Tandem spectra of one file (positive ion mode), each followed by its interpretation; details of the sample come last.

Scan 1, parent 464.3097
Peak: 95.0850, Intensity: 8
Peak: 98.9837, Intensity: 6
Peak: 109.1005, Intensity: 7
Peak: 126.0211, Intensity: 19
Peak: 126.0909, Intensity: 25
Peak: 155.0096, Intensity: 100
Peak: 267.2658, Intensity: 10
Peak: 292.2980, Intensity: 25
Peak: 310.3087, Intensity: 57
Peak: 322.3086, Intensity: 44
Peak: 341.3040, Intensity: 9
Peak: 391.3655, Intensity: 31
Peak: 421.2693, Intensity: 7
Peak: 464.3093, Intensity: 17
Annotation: Ion formula C23H47NO6P+; adduct and structure open. Likely class: Glycerophospholipids. (p = 0.99). It comes off at 23.8 min.
Peak assignments: 95.0850: C7H11+; 98.9837: H4O4P+; 109.1005: C8H13+; 126.0909: C7H12NO+; 155.0096: C3H8O5P+; 267.2658: C18H35O+; 292.2980: C20H38N+; 310.3087: C20H40NO+; 322.3086: C21H40NO+; 341.3040: C21H41O3+; 421.2693: C21H42O6P+ (loss of C2H5N); 464.3093: precursor

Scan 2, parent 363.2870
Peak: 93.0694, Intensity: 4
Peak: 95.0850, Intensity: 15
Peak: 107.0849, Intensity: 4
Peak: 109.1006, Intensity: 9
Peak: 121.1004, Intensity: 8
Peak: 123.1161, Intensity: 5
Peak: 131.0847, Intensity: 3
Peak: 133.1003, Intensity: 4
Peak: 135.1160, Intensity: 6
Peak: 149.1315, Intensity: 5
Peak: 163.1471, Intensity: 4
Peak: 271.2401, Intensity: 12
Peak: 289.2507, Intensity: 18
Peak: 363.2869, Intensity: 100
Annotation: Ion formula C23H39O3+; adduct and structure open. Likely class: Glycerolipids. (p = 1.00). It comes off at 22.8 min.
Peak assignments: 93.0694: C7H9+; 95.0850: C7H11+; 107.0849: C8H11+; 109.1006: C8H13+; 121.1004: C9H13+; 123.1161: C9H15+; 131.0847: C10H11+; 133.1003: C10H13+; 135.1160: C10H15+; 149.1315: C11H17+; 163.1471: C12H19+; 271.2401: C20H31+ (loss of C3H8O3); 289.2507: C20H33O+ (loss of C3H6O2); 363.2869: precursor

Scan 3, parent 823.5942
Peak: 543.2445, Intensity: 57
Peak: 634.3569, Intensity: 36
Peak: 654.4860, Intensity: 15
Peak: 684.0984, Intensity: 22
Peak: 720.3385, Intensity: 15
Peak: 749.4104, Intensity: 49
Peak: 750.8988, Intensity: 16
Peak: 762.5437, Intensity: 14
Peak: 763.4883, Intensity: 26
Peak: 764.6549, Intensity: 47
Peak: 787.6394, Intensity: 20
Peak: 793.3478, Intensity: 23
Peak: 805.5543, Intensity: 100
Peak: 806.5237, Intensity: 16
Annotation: Unknown. It comes off at 21.0 min.

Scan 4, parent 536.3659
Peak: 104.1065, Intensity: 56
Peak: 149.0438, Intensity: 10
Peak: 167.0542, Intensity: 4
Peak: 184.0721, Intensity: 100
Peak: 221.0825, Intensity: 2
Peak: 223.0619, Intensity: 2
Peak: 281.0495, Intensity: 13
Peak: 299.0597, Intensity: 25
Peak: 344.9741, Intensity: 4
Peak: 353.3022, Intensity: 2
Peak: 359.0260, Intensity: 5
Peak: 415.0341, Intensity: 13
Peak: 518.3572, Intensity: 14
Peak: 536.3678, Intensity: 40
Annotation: lysophosphatidylcholine; LPC 19:1; C27H54NO7P; [M+H]+. It comes off at 21.9 min.
Peak assignments: 104.1065: C5H14NO+; 184.0721: C5H15NO4P+; 518.3572: C27H53NO6P+ (loss of H2O); 536.3678: precursor

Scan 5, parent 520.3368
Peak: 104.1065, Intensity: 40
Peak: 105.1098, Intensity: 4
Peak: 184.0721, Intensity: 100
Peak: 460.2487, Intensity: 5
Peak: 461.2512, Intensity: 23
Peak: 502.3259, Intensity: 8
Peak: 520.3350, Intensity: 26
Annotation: Lipid: LPC 18:2 (C26H50NO7P, [M+H]+). Double-bond position and branching are not determined. It comes off at 19.2 min.
Peak assignments: 104.1065: C5H14NO+; 184.0721: C5H15NO4P+; 502.3259: C26H49NO6P+ (loss of H2O); 520.3350: precursor

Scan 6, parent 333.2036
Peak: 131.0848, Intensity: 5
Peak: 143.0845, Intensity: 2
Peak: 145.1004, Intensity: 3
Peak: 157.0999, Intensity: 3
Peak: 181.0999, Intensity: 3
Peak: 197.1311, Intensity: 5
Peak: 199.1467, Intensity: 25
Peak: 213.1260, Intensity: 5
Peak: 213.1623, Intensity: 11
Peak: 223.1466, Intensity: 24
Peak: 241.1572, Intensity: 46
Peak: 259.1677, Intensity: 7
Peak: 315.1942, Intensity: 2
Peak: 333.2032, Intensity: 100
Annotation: Ion formula C20H29O4+; adduct and structure open. (p = 1.00). It comes off at 20.7 min.
Peak assignments: 131.0848: C10H11+; 143.0845: C11H11+; 145.1004: C11H13+; 157.0999: C12H13+; 181.0999: C14H13+; 197.1311: C15H17+; 199.1467: C15H19+; 213.1260: C15H17O+; 213.1623: C16H21+; 223.1466: C17H19+; 241.1572: C17H21O+ (loss of C3H8O3); 259.1677: C17H23O2+ (loss of C3H6O2); 315.1942: C20H27O3+ (loss of H2O); 333.2032: precursor

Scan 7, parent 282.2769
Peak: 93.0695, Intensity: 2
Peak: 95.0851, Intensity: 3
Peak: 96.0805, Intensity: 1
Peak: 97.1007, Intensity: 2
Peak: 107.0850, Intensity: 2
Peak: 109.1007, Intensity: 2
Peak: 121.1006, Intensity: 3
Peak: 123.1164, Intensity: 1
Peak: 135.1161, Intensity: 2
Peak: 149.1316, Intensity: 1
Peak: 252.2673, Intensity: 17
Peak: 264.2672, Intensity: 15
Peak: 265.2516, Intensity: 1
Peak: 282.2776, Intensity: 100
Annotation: Ion formula C18H36NO+; adduct and structure open. (p = 1.00). It comes off at 19.3 min.
Peak assignments: 93.0695: C7H9+; 95.0851: C7H11+; 97.1007: C7H13+; 107.0850: C8H11+; 109.1007: C8H13+; 121.1006: C9H13+; 123.1164: C9H15+; 135.1161: C10H15+; 252.2673: C17H34N+ (loss of CH2O); 264.2672: C18H34N+ (loss of H2O); 265.2516: C18H33O+ (loss of NH3); 282.2776: precursor

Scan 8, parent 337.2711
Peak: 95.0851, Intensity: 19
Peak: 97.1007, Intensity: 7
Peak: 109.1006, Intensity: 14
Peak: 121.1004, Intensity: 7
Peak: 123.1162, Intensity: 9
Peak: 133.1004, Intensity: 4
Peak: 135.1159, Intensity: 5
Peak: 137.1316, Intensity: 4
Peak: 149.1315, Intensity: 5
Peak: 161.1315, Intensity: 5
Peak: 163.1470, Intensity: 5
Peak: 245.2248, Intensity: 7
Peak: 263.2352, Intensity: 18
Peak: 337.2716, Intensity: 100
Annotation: Ion formula C21H37O3+; adduct and structure open. (p = 1.00). It comes off at 21.1 min.
Peak assignments: 95.0851: C7H11+; 97.1007: C7H13+; 109.1006: C8H13+; 121.1004: C9H13+; 123.1162: C9H15+; 133.1004: C10H13+; 135.1159: C10H15+; 137.1316: C10H17+; 149.1315: C11H17+; 161.1315: C12H17+; 163.1470: C12H19+; 245.2248: C18H29+ (loss of C3H8O3); 263.2352: C18H31O+ (loss of C3H6O2); 337.2716: precursor

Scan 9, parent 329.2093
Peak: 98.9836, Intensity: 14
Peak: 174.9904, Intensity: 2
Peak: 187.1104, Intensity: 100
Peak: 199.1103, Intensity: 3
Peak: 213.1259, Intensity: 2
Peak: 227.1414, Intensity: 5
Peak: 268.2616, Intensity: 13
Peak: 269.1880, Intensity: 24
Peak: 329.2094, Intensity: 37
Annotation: Ion C21H29O3+, likely [M+H]+ of C21H28O3; structure open. Likely class: Prenol lipids. (p = 0.97). It comes off at 16.0 min.
Peak assignments: 187.1104: C13H15O+; 227.1414: C16H19O+; 269.1880: C19H25O+ (loss of C2H4O2); 329.2094: precursor
Possible structures for C21H28O3 [M+H]+ (probability): methyl 7-oxodehydroabietate, COC(=O)C1(C)CCCC2(C)c3ccc(C(C)C)cc3C(=O)CC12, p=0.49; COC(=O)C1(C)CCCC2(C)c3cc(O)c(C(C)C)cc3C=CC12, p=0.14; C=C(C)c1cc(O)cc2c1CCC1C(C)(C(=O)OC)CCCC21C, p=0.06; not listed, p=0.31

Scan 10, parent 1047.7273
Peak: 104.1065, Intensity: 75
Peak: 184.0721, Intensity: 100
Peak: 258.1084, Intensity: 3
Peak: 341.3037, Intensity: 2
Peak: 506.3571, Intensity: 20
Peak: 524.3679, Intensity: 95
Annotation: Ion formula C52H109N2O14P2+; adduct and structure open. (p = 0.99). It comes off at 24.2 min.
Peak assignments: 104.1065: C5H14NO+; 184.0721: C5H15NO4P+; 506.3571: C26H53NO6P+

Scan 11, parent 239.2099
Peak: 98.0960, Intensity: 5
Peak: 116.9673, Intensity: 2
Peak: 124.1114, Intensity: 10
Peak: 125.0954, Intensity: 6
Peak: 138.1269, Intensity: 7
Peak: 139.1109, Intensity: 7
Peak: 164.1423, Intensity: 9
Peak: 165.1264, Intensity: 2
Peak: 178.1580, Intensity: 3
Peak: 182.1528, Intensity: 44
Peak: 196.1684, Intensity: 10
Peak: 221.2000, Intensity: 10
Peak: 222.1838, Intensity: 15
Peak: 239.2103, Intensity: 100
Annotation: Ion C14H27N2O+, likely [M+H]+ of C14H26N2O; structure open. (p = 0.72). It comes off at 20.0 min.
Peak assignments: 98.0960: C6H12N+; 124.1114: C8H14N+; 125.0954: C8H13O+; 138.1269: C9H16N+; 139.1109: C9H15O+; 164.1423: C11H18N+ (loss of C3H9NO); 178.1580: C12H20N+ (loss of C2H7NO); 182.1528: C11H20NO+ (loss of C3H7N); 196.1684: C12H22NO+ (loss of C2H5N); 221.2000: C14H25N2+ (loss of H2O); 222.1838: C14H24NO+ (loss of NH3); 239.2103: precursor

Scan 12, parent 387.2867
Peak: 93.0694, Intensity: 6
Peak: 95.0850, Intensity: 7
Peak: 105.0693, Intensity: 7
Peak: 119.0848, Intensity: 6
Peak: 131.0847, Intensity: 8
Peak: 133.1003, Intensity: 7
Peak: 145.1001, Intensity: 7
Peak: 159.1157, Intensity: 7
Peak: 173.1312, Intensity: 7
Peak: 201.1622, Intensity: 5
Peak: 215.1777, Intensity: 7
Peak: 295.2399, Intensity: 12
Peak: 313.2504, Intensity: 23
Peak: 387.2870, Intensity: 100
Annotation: Ion formula C25H39O3+; adduct and structure open. (p = 1.00). It comes off at 21.7 min.
Peak assignments: 93.0694: C7H9+; 95.0850: C7H11+; 105.0693: C8H9+; 119.0848: C9H11+; 131.0847: C10H11+; 133.1003: C10H13+; 145.1001: C11H13+; 159.1157: C12H15+; 173.1312: C13H17+; 201.1622: C15H21+; 215.1777: C16H23+; 295.2399: C22H31+ (loss of C3H8O3); 313.2504: C22H33O+ (loss of C3H6O2); 387.2870: precursor

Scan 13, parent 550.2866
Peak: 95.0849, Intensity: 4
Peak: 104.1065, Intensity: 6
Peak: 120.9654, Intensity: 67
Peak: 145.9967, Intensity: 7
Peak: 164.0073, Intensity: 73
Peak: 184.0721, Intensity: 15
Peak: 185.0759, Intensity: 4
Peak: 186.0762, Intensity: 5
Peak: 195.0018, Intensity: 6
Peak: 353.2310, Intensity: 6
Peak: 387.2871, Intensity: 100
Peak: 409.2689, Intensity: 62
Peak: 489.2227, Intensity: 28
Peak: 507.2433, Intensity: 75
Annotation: Ion formula C27H46NNaO7P+; adduct and structure open. Likely class: Glycerophospholipids. (p = 0.96). It comes off at 16.8 min.
Peak assignments: 104.1065: C5H14NO+; 145.9967: C2H6NNaO3P+; 164.0073: C2H8NNaO4P+; 195.0018: C3H9NaO6P+; 387.2871: C25H39O3+; 409.2689: C25H38NaO3+; 507.2433: C25H41NaO7P+ (loss of C2H5N)

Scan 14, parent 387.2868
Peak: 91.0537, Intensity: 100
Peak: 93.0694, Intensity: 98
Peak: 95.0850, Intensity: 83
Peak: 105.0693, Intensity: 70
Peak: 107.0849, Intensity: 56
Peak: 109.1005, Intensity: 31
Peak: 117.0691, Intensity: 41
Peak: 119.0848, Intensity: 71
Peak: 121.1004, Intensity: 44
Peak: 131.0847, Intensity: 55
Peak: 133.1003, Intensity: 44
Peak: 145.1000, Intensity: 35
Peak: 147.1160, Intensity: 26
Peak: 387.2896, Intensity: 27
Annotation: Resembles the [M+H]+ spectrum of *OCC1CO1 with * = one 20:4 acyl chain (m/z 361.2737); the precursor differs by +C2H2. (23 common, 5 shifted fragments) That gives C25H38O3 ([M+H]+). Probably C2H2 more (two carbons and a double bond); the site is not known. The scaffold is a hypothesis. May be an in-source fragment of scan 13. It comes off at 16.8 min.
Peak assignments: 91.0537: C7H7+; 93.0694: C7H9+; 95.0850: C7H11+; 105.0693: C8H9+; 107.0849: C8H11+; 109.1005: C8H13+; 117.0691: C9H9+; 119.0848: C9H11+; 121.1004: C9H13+; 131.0847: C10H11+; 133.1003: C10H13+; 145.1000: C11H13+; 147.1160: C11H15+; 387.2896: precursor

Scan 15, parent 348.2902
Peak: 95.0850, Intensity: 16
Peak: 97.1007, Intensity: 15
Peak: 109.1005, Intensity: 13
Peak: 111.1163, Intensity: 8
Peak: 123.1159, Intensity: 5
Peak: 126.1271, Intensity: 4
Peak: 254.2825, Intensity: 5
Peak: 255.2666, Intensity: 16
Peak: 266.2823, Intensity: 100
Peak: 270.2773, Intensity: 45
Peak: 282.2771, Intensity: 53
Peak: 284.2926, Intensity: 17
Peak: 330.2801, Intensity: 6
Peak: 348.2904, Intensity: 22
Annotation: Ion C19H42NO2S+, likely [M+H]+ of C19H41NO2S; structure open. (p = 0.93). It comes off at 20.9 min.
Peak assignments: 95.0850: C7H11+; 97.1007: C7H13+; 109.1005: C8H13+; 111.1163: C8H15+; 123.1159: C9H15+; 126.1271: C8H16N+; 254.2825: C17H36N+ (loss of C2H6O2S); 255.2666: C17H35O+ (loss of C2H7NOS); 266.2823: C18H36N+ (loss of CH6O2S); 270.2773: C17H36NO+ (loss of C2H6OS); 282.2771: C18H36NO+ (loss of CH6OS); 284.2926: C18H38NO+ (loss of CH4OS); 330.2801: C19H40NOS+ (loss of H2O); 348.2904: precursor

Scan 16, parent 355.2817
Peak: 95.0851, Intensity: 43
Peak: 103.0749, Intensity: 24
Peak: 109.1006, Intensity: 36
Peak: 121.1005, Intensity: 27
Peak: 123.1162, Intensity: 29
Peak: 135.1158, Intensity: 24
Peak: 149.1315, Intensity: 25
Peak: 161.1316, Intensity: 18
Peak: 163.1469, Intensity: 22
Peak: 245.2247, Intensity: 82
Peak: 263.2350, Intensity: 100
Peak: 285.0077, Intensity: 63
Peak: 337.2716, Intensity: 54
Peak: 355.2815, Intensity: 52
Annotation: [M+H]+ of MG 18:2, C21H38O4; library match, given at the level the spectrum supports. Belongs to monoacylglycerol. It comes off at 21.0 min.
Peak assignments: 95.0851: C7H11+; 109.1006: C8H13+; 121.1005: C9H13+; 123.1162: C9H15+; 135.1158: C10H15+; 149.1315: C11H17+; 161.1316: C12H17+; 163.1469: C12H19+; 245.2247: C18H29+; 263.2350: C18H31O+ (loss of C3H8O3); 337.2716: C21H37O3+ (loss of H2O); 355.2815: precursor

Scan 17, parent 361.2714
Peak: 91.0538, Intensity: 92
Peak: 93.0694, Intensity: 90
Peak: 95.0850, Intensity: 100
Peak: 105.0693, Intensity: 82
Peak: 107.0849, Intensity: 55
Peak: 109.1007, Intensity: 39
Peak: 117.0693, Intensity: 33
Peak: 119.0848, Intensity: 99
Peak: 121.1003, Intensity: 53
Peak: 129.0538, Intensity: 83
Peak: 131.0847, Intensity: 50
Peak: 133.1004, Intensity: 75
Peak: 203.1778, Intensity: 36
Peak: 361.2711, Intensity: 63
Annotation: Ion formula C23H37O3+; adduct and structure open. (p = 1.00). It comes off at 15.5 min.
Peak assignments: 91.0538: C7H7+; 93.0694: C7H9+; 95.0850: C7H11+; 105.0693: C8H9+; 107.0849: C8H11+; 109.1007: C8H13+; 117.0693: C9H9+; 119.0848: C9H11+; 121.1003: C9H13+; 129.0538: C6H9O3+; 131.0847: C10H11+; 133.1004: C10H13+; 203.1778: C15H23+; 361.2711: precursor

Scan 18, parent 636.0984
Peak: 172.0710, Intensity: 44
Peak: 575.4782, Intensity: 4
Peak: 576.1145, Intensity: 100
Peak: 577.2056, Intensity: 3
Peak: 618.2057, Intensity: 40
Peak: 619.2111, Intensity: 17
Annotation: Unknown. It comes off at 16.1 min.

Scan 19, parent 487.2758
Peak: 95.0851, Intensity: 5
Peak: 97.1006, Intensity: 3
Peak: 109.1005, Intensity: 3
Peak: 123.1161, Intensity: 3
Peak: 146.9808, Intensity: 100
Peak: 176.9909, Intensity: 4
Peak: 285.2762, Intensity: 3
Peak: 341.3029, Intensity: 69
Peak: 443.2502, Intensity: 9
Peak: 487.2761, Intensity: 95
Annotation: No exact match. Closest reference: LPA 18:0 ([M+Na]+ 461.2639), shifted by +26.0157 (+C2H2). 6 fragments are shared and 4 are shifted. Likely C23H45O7P, observed as [M+Na]+. Probably C2H2 more (two carbons and a double bond); the site is not known. The link is tentative. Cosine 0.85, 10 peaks. It comes off at 23.6 min.
Peak assignments: 95.0851: C7H11+; 97.1006: C7H13+; 109.1005: C8H13+; 123.1161: C9H15+; 146.9808: C2H5NaO4P+; 176.9909: C3H7NaO5P+; 285.2762: C18H37O2+; 341.3029: C21H41O3+; 443.2502: C21H41NaO6P+ (loss of C2H4O); 487.2761: precursor

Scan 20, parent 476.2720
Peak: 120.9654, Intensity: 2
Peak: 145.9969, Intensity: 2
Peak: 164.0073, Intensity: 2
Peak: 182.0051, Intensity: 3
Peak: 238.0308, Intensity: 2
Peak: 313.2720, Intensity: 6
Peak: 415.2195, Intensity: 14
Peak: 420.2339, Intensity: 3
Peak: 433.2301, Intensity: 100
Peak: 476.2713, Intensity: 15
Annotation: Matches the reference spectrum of LPE 16:0: C21H44NO7P, ion [M+Na]+. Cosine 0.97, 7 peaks. It comes off at 19.0 min.
Peak assignments: 145.9969: C2H6NNaO3P+; 164.0073: C2H8NNaO4P+; 313.2720: C19H37O3+; 415.2195: C19H37NaO6P+ (loss of C2H7NO); 433.2301: C19H39NaO7P+ (loss of C2H5N); 476.2713: precursor

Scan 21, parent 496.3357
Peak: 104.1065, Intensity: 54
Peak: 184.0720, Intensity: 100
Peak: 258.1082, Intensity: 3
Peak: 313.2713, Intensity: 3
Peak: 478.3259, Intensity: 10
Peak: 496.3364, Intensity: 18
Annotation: Fragments are those of a lysophosphatidylcholine. Mass fits LPC 16:0, C24H50NO7P, as [M+H]+. It comes off at 20.7 min.
Peak assignments: 104.1065: C5H14NO+; 184.0720: C5H15NO4P+; 478.3259: C24H49NO6P+ (loss of H2O); 496.3364: precursor

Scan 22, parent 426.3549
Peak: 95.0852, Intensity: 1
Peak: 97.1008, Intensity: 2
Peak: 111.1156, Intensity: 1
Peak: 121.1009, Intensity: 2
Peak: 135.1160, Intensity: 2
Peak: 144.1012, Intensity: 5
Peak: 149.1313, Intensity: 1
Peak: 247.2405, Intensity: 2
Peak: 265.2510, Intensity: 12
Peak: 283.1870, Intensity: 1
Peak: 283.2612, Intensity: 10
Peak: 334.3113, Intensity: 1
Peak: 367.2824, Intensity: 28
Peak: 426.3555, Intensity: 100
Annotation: Ion formula C25H48NO4+; adduct and structure open. Likely class: Fatty Acyls. (p = 1.00). It comes off at 22.6 min.
Peak assignments: 95.0852: C7H11+; 97.1008: C7H13+; 121.1009: C9H13+; 135.1160: C10H15+; 144.1012: C7H14NO2+; 247.2405: C18H31+; 265.2510: C18H33O+; 283.2612: C18H35O2+; 367.2824: C22H39O4+ (loss of C3H9N); 426.3555: precursor

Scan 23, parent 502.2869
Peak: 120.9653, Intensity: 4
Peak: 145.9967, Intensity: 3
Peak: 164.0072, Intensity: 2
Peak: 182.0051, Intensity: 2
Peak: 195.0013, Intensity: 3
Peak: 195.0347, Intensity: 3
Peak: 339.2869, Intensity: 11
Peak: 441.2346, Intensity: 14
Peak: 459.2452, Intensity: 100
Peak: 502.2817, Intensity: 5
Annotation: C23H46NO7P, seen as [M+Na]+: LPE 18:1. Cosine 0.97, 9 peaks. It comes off at 20.0 min.
Peak assignments: 145.9967: C2H6NNaO3P+; 164.0072: C2H8NNaO4P+; 195.0013: C3H9NaO6P+; 339.2869: C21H39O3+; 441.2346: C21H39NaO6P+ (loss of C2H7NO); 459.2452: C21H41NaO7P+ (loss of C2H5N); 502.2817: precursor

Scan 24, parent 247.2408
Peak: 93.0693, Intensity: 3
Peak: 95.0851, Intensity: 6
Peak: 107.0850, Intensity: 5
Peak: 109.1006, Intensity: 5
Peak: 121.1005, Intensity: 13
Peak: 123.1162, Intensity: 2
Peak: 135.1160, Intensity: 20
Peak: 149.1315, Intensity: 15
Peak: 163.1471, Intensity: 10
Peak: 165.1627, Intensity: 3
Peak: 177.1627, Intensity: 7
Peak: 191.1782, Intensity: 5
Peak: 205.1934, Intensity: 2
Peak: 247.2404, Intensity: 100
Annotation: Ion formula C18H31+; adduct and structure open. (p = 1.00). It comes off at 24.1 min.
Peak assignments: 93.0693: C7H9+; 95.0851: C7H11+; 107.0850: C8H11+; 109.1006: C8H13+; 121.1005: C9H13+; 123.1162: C9H15+; 135.1160: C10H15+; 149.1315: C11H17+ (loss of C7H14); 163.1471: C12H19+ (loss of C6H12); 165.1627: C12H21+ (loss of C6H10); 177.1627: C13H21+ (loss of C5H10); 191.1782: C14H23+ (loss of C4H8); 205.1934: C15H25+ (loss of C3H6); 247.2404: precursor

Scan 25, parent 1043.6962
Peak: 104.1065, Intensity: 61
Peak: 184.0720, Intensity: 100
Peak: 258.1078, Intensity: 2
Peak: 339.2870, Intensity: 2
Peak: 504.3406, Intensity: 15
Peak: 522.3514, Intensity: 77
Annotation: Ion formula C52H105N2O14P2+; adduct and structure open. Likely class: Glycerophospholipids. (p = 0.99). It comes off at 19.7 min.
Peak assignments: 104.1065: C5H14NO+; 184.0720: C5H15NO4P+; 504.3406: C26H51NO6P+

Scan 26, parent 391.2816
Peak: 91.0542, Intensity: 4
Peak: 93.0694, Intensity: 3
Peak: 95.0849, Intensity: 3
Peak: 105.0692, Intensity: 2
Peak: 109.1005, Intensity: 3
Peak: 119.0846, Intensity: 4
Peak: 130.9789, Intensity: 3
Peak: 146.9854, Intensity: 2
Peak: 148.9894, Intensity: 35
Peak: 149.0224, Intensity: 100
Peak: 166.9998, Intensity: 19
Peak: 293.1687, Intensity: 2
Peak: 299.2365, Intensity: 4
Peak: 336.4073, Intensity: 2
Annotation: Ion formula C24H39O4+; adduct and structure open. (p = 0.92). It comes off at 19.4 min.
Peak assignments: 149.0224: C8H5O3+; 299.2365: C21H31O+ (loss of C3H8O3)
Possible structures for C24H38O4 [M+H]+ (probability): Dioctyl Phthalate, CCCCCCCCOC(=O)c1ccccc1C(=O)OCCCCCCCC, p=0.05; Diisooctyl phthalate, CC(C)CCCCCOC(=O)c1ccccc1C(=O)OCCCCCC(C)C, p=0.05; Di-n-2-propylpentylphthalate, CCCC(CCC)COC(=O)c1ccccc1C(=O)OCC(CCC)CCC, p=0.04; not listed, p=0.86

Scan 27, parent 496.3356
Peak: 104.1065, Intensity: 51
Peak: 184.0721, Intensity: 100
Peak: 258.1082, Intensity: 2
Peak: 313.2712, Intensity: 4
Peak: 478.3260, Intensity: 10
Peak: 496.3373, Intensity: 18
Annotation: Level 3: LPC 16:0 | C24H50NO7P | [M+H]+. It comes off at 21.7 min.
Peak assignments: 104.1065: C5H14NO+; 184.0721: C5H15NO4P+; 478.3260: C24H49NO6P+ (loss of H2O); 496.3373: precursor

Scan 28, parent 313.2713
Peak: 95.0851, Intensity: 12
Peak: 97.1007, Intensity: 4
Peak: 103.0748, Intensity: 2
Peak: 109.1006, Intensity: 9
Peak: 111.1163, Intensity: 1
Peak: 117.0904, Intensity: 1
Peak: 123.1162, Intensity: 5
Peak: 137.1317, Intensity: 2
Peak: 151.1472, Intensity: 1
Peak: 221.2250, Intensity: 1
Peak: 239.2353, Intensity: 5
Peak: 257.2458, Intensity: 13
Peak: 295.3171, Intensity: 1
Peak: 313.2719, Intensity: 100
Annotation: Ion formula C19H37O3+; adduct and structure open. Likely class: Glycerolipids. (p = 1.00). It comes off at 24.0 min.
Peak assignments: 95.0851: C7H11+; 97.1007: C7H13+; 103.0748: C5H11O2+; 109.1006: C8H13+; 111.1163: C8H15+; 117.0904: C6H13O2+; 123.1162: C9H15+; 137.1317: C10H17+; 151.1472: C11H19+; 221.2250: C16H29+ (loss of C3H8O3); 239.2353: C16H31O+ (loss of C3H6O2); 257.2458: C16H33O2+ (loss of C3H4O); 313.2719: precursor

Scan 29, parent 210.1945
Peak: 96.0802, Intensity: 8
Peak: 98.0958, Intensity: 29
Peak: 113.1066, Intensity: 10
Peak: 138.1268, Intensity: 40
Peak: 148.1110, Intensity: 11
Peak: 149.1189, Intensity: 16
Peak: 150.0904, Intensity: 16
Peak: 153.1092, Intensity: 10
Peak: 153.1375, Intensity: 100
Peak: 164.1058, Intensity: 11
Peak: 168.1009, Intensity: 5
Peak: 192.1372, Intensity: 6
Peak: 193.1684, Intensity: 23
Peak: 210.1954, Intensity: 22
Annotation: Ion C12H24N3+, likely [M+H]+ of C12H23N3; structure open. (p = 0.84). It comes off at 23.7 min.
Peak assignments: 96.0802: C6H10N+; 98.0958: C6H12N+; 113.1066: C6H13N2+ (loss of C6H11N); 138.1268: C9H16N+ (loss of C3H8N2); 149.1189: C10H15N+•; 153.1375: C9H17N2+ (loss of C3H7N); 193.1684: C12H21N2+ (loss of NH3); 210.1954: precursor

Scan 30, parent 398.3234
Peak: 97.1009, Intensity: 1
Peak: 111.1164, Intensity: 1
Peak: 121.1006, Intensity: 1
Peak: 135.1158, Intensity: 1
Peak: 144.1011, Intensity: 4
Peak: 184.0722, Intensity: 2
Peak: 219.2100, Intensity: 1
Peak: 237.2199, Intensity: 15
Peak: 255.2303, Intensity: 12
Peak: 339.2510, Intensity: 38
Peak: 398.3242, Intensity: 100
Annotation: Ion formula C23H44NO4+; adduct and structure open. Likely class: Fatty Acyls. (p = 1.00). It comes off at 17.3 min.
Peak assignments: 144.1011: C7H14NO2+; 237.2199: C16H29O+; 255.2303: C16H31O2+; 339.2510: C20H35O4+ (loss of C3H9N); 398.3242: precursor

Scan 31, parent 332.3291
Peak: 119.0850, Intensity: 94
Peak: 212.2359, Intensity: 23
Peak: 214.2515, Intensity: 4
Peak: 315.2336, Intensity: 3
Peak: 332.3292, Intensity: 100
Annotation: Ion C23H42N+, likely [M]+ of C23H42N; structure open. Likely class: Benzene and substituted derivatives. (p = 0.90). It comes off at 16.9 min.
Peak assignments: 119.0850: C9H11+; 212.2359: C14H30N+; 214.2515: C14H32N+; 332.3292: precursor
Possible structures for C23H42N [M]+ (probability): dodecyl-[(4-ethylphenyl)methyl]-dimethylazanium, CCCCCCCCCCCC[N+](C)(C)Cc1ccc(CC)cc1, p=0.56; not listed, p=0.44

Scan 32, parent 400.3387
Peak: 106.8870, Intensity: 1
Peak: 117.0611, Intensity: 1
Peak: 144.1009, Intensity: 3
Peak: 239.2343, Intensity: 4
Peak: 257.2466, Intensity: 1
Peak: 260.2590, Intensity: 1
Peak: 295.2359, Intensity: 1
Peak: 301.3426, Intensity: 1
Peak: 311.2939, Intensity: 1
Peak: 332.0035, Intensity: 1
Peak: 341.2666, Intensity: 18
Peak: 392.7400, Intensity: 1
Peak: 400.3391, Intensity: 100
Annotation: Ion formula C23H46NO4+; adduct and structure open. Likely class: Fatty Acyls. (p = 1.00). It comes off at 21.8 min.
Peak assignments: 144.1009: C7H14NO2+; 257.2466: C16H33O2+; 311.2939: C20H39O2+ (loss of C3H7NO2); 341.2666: C20H37O4+ (loss of C3H9N); 400.3391: precursor

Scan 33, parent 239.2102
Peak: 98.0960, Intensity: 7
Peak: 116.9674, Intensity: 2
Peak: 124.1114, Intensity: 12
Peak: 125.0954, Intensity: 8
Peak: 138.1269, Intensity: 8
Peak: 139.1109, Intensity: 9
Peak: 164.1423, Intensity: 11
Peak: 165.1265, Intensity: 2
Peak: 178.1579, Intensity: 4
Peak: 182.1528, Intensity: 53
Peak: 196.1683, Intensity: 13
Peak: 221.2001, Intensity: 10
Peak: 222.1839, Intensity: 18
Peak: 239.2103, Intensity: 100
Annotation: Ion C14H27N2O+, likely [M+H]+ of C14H26N2O; structure open. (p = 0.72). It comes off at 16.9 min.
Peak assignments: 98.0960: C6H12N+; 124.1114: C8H14N+; 125.0954: C8H13O+; 138.1269: C9H16N+; 139.1109: C9H15O+; 164.1423: C11H18N+ (loss of C3H9NO); 165.1265: C11H17O+ (loss of C3H10N2); 178.1579: C12H20N+ (loss of C2H7NO); 182.1528: C11H20NO+ (loss of C3H7N); 196.1683: C12H22NO+ (loss of C2H5N); 221.2001: C14H25N2+ (loss of H2O); 222.1839: C14H24NO+ (loss of NH3); 239.2103: precursor

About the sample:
Species: Mus musculus
Strain: C57BL/6J
Method: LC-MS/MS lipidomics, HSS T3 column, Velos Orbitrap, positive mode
Material: lung
Dataset: Lipidomics reveals dramatic lipid compositional changes in the maturing postnatal lung
